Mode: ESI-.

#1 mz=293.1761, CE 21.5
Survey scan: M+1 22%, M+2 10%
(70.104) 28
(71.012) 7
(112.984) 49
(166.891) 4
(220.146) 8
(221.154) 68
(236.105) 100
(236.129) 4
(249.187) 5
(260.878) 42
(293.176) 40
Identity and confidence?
C17H25O4-; most likely C17H26O4 as [M-H]-. No structure assigned. (p = 0.97). Retention 26.5 min.
Peak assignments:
  293.176 precursor
  249.187 C16H25O2- (loss of CO2)
  236.105 C13H16O4-•
  221.154 C14H21O2- (loss of C3H4O2)

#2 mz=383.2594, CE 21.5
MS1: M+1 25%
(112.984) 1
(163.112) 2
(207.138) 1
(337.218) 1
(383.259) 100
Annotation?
C25H35O3-; most likely C25H36O3 as [M-H]-. No structure assigned. Class: Benzene and substituted derivatives. (p = 0.99). Retention 28.1 min.
Candidates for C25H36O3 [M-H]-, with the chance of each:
  CCOCc1cc(Cc2cc(C)cc(C(C)(C)C)c2O)c(O)c(C(C)(C)C)c1 (in silico) (0.06)
  CCOCc1cc(C(C)(C)C)cc(Cc2cc(C(C)(C)C)cc(C)c2O)c1O (in silico) (0.05)
  CCOC(c1cc(C)cc(C(C)(C)C)c1O)c1cc(C)cc(C(C)(C)C)c1O (0.04)
  something else (0.85)
Peak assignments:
  383.259 precursor
  337.218 C23H29O2- (loss of C2H6O)
  207.138 C13H19O2-
  163.112 C11H15O-

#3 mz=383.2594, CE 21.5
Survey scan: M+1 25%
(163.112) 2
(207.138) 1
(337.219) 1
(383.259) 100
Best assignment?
C25H35O3-; most likely C25H36O3 as [M-H]-. No structure assigned. Class: Benzene and substituted derivatives. (p = 0.99). Retention 26.7 min.
Peak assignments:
  383.259 precursor
  207.138 C13H19O2-
  163.112 C11H15O-

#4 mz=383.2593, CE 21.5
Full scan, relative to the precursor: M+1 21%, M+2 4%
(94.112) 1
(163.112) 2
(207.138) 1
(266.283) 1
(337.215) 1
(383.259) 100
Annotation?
Ion formula C25H35O3-; adduct and structure open. (p = 0.98). Retention 26.9 min.
Candidates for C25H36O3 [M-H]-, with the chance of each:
  CCOC(c1cc(C)cc(C(C)(C)C)c1O)c1cc(C)cc(C(C)(C)C)c1O (0.14)
  something else (0.86)
Peak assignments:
  383.259 precursor
  207.138 C13H19O2-
  163.112 C11H15O-

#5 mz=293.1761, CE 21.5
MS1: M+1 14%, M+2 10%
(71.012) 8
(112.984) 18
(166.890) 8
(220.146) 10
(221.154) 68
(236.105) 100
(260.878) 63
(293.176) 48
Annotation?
C17H25O4-; most likely C17H26O4 as [M-H]-. No structure assigned. (p = 0.98). Retention 27.8 min.
Candidates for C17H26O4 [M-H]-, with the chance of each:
  CC(C)(C)C1=CC(O)(CCC(=O)O)C=C(C(C)(C)C)C1=O (0.36)
  CCOC(=O)C1=CC(O)(C(C)(C)C)C(=O)C(C(C)(C)C)=C1 (0.04)
  (3,5-ditert-butyl-4-hydroxyphenyl) 3-hydroxypropanoate, CC(C)(C)c1cc(OC(=O)CCO)cc(C(C)(C)C)c1O (0.04)
  something else (0.56)
Peak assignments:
  293.176 precursor
  236.105 C13H16O4-•
  221.154 C14H21O2- (loss of C3H4O2)

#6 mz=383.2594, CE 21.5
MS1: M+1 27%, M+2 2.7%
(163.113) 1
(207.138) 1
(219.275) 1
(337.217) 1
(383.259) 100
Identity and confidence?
Ion formula C25H35O3-; adduct and structure open. (p = 0.97). Retention 27.9 min.
Candidates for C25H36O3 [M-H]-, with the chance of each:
  CCOC(c1cc(C)cc(C(C)(C)C)c1O)c1cc(C)cc(C(C)(C)C)c1O (0.11)
  something else (0.89)
Peak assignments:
  383.259 precursor
  337.217 C23H29O2- (loss of C2H6O)
  207.138 C13H19O2-
  163.113 C11H15O-

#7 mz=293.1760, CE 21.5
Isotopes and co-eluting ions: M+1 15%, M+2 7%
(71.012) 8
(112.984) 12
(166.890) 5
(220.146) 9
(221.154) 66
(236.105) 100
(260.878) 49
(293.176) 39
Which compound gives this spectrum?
C17H25O4-; most likely C17H26O4 as [M-H]-. No structure assigned. (p = 0.99). Retention 26.7 min.
Candidates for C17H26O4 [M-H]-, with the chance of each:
  CC(C)(C)C1=CC(O)(CCC(=O)O)C=C(C(C)(C)C)C1=O (0.37)
  CCOC(=O)C1=CC(O)(C(C)(C)C)C(=O)C(C(C)(C)C)=C1 (0.04)
  (3,5-ditert-butyl-4-hydroxyphenyl) 3-hydroxypropanoate, CC(C)(C)c1cc(OC(=O)CCO)cc(C(C)(C)C)c1O (0.04)
  something else (0.55)
Peak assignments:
  293.176 precursor
  236.105 C13H16O4-•
  221.154 C14H21O2- (loss of C3H4O2)

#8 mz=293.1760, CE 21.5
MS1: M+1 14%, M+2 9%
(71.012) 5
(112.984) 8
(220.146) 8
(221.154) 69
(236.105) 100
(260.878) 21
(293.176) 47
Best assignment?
C17H25O4-; most likely C17H26O4 as [M-H]-. No structure assigned. (p = 0.99). Retention 25.4 min.
Candidates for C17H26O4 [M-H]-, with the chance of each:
  CC(C)(C)C1=CC(O)(CCC(=O)O)C=C(C(C)(C)C)C1=O (0.37)
  CCOC(=O)C1=CC(O)(C(C)(C)C)C(=O)C(C(C)(C)C)=C1 (0.04)
  (3,5-ditert-butyl-4-hydroxyphenyl) 3-hydroxypropanoate, CC(C)(C)c1cc(OC(=O)CCO)cc(C(C)(C)C)c1O (0.04)
  something else (0.55)
Peak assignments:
  293.176 precursor
  236.105 C13H16O4-•
  221.154 C14H21O2- (loss of C3H4O2)

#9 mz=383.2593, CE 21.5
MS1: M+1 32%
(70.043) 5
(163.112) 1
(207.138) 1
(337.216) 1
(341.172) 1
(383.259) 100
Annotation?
C25H35O3-; most likely C25H36O3 as [M-H]-. No structure assigned. (p = 0.96). Retention 25.6 min.
Peak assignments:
  383.259 precursor
  207.138 C13H19O2-
  163.112 C11H15O-

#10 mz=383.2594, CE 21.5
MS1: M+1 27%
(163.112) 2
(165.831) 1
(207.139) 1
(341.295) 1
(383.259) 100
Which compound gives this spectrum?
Ion formula C25H35O3-; adduct and structure open. (p = 0.97). Retention 27.7 min.
Peak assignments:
  383.259 precursor
  207.139 C13H19O2-
  163.112 C11H15O-

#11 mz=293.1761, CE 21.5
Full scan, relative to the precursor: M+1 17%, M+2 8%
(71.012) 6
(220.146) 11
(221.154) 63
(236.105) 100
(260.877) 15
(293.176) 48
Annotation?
C17H25O4-; most likely C17H26O4 as [M-H]-. No structure assigned. (p = 0.99). Retention 25.7 min.
Candidates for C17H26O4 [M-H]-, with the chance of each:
  CC(C)(C)C1=CC(O)(CCC(=O)O)C=C(C(C)(C)C)C1=O (0.37)
  CCOC(=O)C1=CC(O)(C(C)(C)C)C(=O)C(C(C)(C)C)=C1 (0.04)
  (3,5-ditert-butyl-4-hydroxyphenyl) 3-hydroxypropanoate, CC(C)(C)c1cc(OC(=O)CCO)cc(C(C)(C)C)c1O (0.04)
  something else (0.55)
Peak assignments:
  293.176 precursor
  236.105 C13H16O4-•
  221.154 C14H21O2- (loss of C3H4O2)
  220.146 C14H20O2-•

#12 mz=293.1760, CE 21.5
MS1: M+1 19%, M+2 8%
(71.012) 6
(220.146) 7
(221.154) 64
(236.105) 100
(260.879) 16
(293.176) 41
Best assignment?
C17H25O4-; most likely C17H26O4 as [M-H]-. No structure assigned. (p = 0.99). Retention 26.1 min.
Candidates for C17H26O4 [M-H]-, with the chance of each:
  CC(C)(C)C1=CC(O)(CCC(=O)O)C=C(C(C)(C)C)C1=O (0.37)
  CCOC(=O)C1=CC(O)(C(C)(C)C)C(=O)C(C(C)(C)C)=C1 (0.04)
  (3,5-ditert-butyl-4-hydroxyphenyl) 3-hydroxypropanoate, CC(C)(C)c1cc(OC(=O)CCO)cc(C(C)(C)C)c1O (0.04)
  something else (0.55)
Peak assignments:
  293.176 precursor
  236.105 C13H16O4-•
  221.154 C14H21O2- (loss of C3H4O2)

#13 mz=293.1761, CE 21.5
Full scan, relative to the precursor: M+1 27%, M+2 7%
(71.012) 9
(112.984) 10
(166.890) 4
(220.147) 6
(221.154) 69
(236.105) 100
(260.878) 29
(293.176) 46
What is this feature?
C17H25O4-; most likely C17H26O4 as [M-H]-. No structure assigned. (p = 0.99). Retention 25.9 min.
Candidates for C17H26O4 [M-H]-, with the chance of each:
  CC(C)(C)C1=CC(O)(CCC(=O)O)C=C(C(C)(C)C)C1=O (0.37)
  CCOC(=O)C1=CC(O)(C(C)(C)C)C(=O)C(C(C)(C)C)=C1 (0.04)
  (3,5-ditert-butyl-4-hydroxyphenyl) 3-hydroxypropanoate, CC(C)(C)c1cc(OC(=O)CCO)cc(C(C)(C)C)c1O (0.04)
  something else (0.55)
Peak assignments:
  293.176 precursor
  236.105 C13H16O4-•
  221.154 C14H21O2- (loss of C3H4O2)

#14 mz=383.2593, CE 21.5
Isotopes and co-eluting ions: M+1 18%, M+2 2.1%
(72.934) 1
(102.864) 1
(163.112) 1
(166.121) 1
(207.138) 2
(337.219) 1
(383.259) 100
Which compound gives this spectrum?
C25H35O3-; most likely C25H36O3 as [M-H]-. No structure assigned. Class: Benzene and substituted derivatives. (p = 0.96). Retention 25.4 min.
Peak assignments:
  383.259 precursor
  207.138 C13H19O2-
  163.112 C11H15O-

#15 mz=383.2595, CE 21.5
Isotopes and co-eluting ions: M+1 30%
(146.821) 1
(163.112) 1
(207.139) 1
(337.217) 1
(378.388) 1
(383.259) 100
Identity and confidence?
Ion formula C25H35O3-; adduct and structure open. (p = 0.96). Retention 27.3 min.
Candidates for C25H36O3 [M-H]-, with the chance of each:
  CCOC(c1cc(C)cc(C(C)(C)C)c1O)c1cc(C)cc(C(C)(C)C)c1O (0.14)
  something else (0.86)
Peak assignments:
  383.259 precursor
  337.217 C23H29O2- (loss of C2H6O)
  207.139 C13H19O2-
  163.112 C11H15O-

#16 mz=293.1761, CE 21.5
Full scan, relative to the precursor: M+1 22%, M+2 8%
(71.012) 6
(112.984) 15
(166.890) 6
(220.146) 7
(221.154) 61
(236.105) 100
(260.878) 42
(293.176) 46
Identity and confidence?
C17H25O4-; most likely C17H26O4 as [M-H]-. No structure assigned. (p = 0.98). Retention 26.9 min.
Candidates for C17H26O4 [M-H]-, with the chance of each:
  CC(C)(C)C1=CC(O)(CCC(=O)O)C=C(C(C)(C)C)C1=O (0.37)
  CCOC(=O)C1=CC(O)(C(C)(C)C)C(=O)C(C(C)(C)C)=C1 (0.04)
  (3,5-ditert-butyl-4-hydroxyphenyl) 3-hydroxypropanoate, CC(C)(C)c1cc(OC(=O)CCO)cc(C(C)(C)C)c1O (0.04)
  something else (0.55)
Peak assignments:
  293.176 precursor
  236.105 C13H16O4-•
  221.154 C14H21O2- (loss of C3H4O2)

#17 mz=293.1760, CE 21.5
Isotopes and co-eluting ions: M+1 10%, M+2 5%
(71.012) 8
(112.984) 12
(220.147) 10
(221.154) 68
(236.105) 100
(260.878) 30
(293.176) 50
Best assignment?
C17H25O4-; most likely C17H26O4 as [M-H]-. No structure assigned. (p = 0.99). Retention 25.5 min.
Candidates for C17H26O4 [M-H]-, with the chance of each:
  CC(C)(C)C1=CC(O)(CCC(=O)O)C=C(C(C)(C)C)C1=O (0.37)
  CCOC(=O)C1=CC(O)(C(C)(C)C)C(=O)C(C(C)(C)C)=C1 (0.04)
  (3,5-ditert-butyl-4-hydroxyphenyl) 3-hydroxypropanoate, CC(C)(C)c1cc(OC(=O)CCO)cc(C(C)(C)C)c1O (0.04)
  something else (0.55)
Peak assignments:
  293.176 precursor
  236.105 C13H16O4-•
  221.154 C14H21O2- (loss of C3H4O2)
  220.147 C14H20O2-•

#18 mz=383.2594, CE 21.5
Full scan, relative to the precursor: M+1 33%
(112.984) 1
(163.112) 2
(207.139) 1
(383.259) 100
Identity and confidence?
C25H35O3-; most likely C25H36O3 as [M-H]-. No structure assigned. (p = 1.00). Retention 28.8 min.
Candidates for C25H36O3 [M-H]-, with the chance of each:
  Cc1cc(Cc2cc(CCCO)cc(C(C)(C)C)c2O)c(O)c(C(C)(C)C)c1 (in silico) (0.12)
  something else (0.88)
Peak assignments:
  383.259 precursor
  207.139 C13H19O2-
  163.112 C11H15O-

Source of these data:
Organism or sample type: Solanum lycopersicum
Acquired on: Thermo Q Exactive Plus Orbitrap
Strain: Moneymaker
Method: C30 reversed phase, negative mode
Extract: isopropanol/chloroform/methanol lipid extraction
Material: roots
Treatment: control (no waterlogging)
Study: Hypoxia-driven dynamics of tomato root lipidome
